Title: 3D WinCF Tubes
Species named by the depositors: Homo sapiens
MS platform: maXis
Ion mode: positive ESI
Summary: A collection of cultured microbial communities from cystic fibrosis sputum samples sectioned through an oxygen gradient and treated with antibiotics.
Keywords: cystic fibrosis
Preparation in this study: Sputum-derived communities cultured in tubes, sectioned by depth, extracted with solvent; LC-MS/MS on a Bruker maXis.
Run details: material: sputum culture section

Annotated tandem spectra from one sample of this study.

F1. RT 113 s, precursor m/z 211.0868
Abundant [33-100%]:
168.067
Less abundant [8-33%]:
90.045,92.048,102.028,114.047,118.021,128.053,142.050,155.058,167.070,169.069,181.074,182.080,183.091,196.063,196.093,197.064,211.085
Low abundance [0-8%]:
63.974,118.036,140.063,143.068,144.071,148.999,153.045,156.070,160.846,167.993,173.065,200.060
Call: Fragment formulas: 183.091 C12H11N2+, 181.074 C12H9N2+, 92.048 C6H6N+. Likely formula C13H10N2O ([M+H]+, ion C13H11N2O+). Confidence 0.99.
Structure candidates, most likely first: Pyocyanin, C[n+]1c2ccccc2nc2c([O-])cccc21 as [M+H]+: 0.25; C[n+]1c2ccccc2nc2cc(O)ccc21 as [M]+: 0.13; 2-Methoxyphenazine, COc1ccc2nc3ccccc3nc2c1 as [M+H]+: 0.05; something else: 0.57

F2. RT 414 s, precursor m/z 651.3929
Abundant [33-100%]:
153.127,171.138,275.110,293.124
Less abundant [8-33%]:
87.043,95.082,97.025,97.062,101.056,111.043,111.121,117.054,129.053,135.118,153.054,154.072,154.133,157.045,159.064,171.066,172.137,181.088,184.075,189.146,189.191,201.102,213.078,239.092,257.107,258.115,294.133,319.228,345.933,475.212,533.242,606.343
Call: Peaks explained: 293.124 C12H21O8+, 171.138 C10H19O2+, 153.127 C10H17O+. Likely formula C32H58O13 ([M+H]+, ion C32H59O13+). Confidence 0.94.
Structure candidates for C32H58O13 [M+H]+, most likely first: Rha-Rha-C10-C10, CCCCCCCC(CC(=O)O)OC(=O)CC(CCCCCCC)OC1OC(C)C(O)C(O)C1OC1OC(C)C(O)C(O)C1O: 0.49; CCCCCCCC(CC(=O)O)OC(=O)CC(CCCCCCC)OC1OC(C)C(O)C(OC2OC(C)C(O)C(O)C2O)C1O: 0.08; something else: 0.43

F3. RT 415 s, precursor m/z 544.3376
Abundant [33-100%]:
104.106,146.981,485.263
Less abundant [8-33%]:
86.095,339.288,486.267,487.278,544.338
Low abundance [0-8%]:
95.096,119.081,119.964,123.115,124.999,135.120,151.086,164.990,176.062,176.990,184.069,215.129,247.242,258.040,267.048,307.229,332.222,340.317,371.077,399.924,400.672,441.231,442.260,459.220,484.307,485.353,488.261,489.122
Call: Fragment formulas: 485.263 C23H43NaO7P+, 146.981 C2H5NaO4P+, 104.106 C5H14NO+. Likely formula C26H52NO7P ([M+Na]+, ion C26H52NNaO7P+). Likely class: Glycerophospholipids. Confidence 0.92.

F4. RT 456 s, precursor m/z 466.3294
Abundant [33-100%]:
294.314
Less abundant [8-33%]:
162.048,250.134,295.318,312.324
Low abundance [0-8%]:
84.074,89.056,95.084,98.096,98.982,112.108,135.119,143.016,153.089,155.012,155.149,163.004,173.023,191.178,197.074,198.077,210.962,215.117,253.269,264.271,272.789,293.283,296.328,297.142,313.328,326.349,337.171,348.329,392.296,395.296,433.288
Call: Fragments: 312.324 C20H42NO+, 294.314 C20H40N+. Composition C23H49NO6P+; not identified further. Likely class: Glycerophospholipids. Confidence 0.98.

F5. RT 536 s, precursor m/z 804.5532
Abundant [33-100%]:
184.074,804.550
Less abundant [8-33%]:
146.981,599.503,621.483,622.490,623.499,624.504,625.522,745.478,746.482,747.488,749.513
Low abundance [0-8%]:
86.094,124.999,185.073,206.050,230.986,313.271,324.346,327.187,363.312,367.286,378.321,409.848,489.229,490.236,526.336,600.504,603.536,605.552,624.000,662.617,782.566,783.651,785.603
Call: Main product ions: 745.478 C41H71NaO8P+, 146.981 C2H5NaO4P+. Composition C44H80NNaO8P+; not identified further. Likely class: Glycerophospholipids. Confidence 0.98.

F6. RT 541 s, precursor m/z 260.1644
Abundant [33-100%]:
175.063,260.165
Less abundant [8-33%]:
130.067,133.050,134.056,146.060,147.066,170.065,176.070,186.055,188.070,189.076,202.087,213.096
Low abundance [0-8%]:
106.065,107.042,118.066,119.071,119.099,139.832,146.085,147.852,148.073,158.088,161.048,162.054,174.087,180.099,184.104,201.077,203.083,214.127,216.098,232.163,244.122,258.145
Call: Assigned ions: 202.087 C12H12NO2+, 188.070 C11H10NO2+, 176.070 C10H10NO2+, 162.054 C9H8NO2+, 146.060 C9H8NO+, 106.065 C7H8N+. Likely formula C16H21NO2 ([M+H]+, ion C16H22NO2+). Confidence 0.74.
Structure candidates for C16H21NO2 [M+H]+, most likely first: 2-heptyl-3-hydroxy-4(1H)-Quinolone, CCCCCCCc1nc2ccccc2c(O)c1O: 0.18; something else: 0.82

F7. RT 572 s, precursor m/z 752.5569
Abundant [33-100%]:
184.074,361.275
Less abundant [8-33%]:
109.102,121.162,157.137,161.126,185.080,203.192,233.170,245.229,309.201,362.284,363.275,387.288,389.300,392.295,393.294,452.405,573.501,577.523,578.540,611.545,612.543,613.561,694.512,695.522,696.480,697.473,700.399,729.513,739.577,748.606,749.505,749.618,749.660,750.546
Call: Fragment formulas: 612.543 C37H75NO3P+, 392.295 C27H38NO+, 387.288 C25H39O3+, 362.284 C26H36N+. Ion formula probably C43H79NO7P+. Confidence 0.62.

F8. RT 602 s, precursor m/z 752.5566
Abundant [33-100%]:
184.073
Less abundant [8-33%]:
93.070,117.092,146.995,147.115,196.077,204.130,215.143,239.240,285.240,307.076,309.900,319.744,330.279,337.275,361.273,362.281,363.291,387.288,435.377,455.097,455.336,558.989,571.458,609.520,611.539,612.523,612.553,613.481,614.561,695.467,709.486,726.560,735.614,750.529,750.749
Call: Peaks explained: 387.288 C25H39O3+, 361.273 C23H37O3+. Ion formula probably C43H79NO7P+. Confidence 0.75.
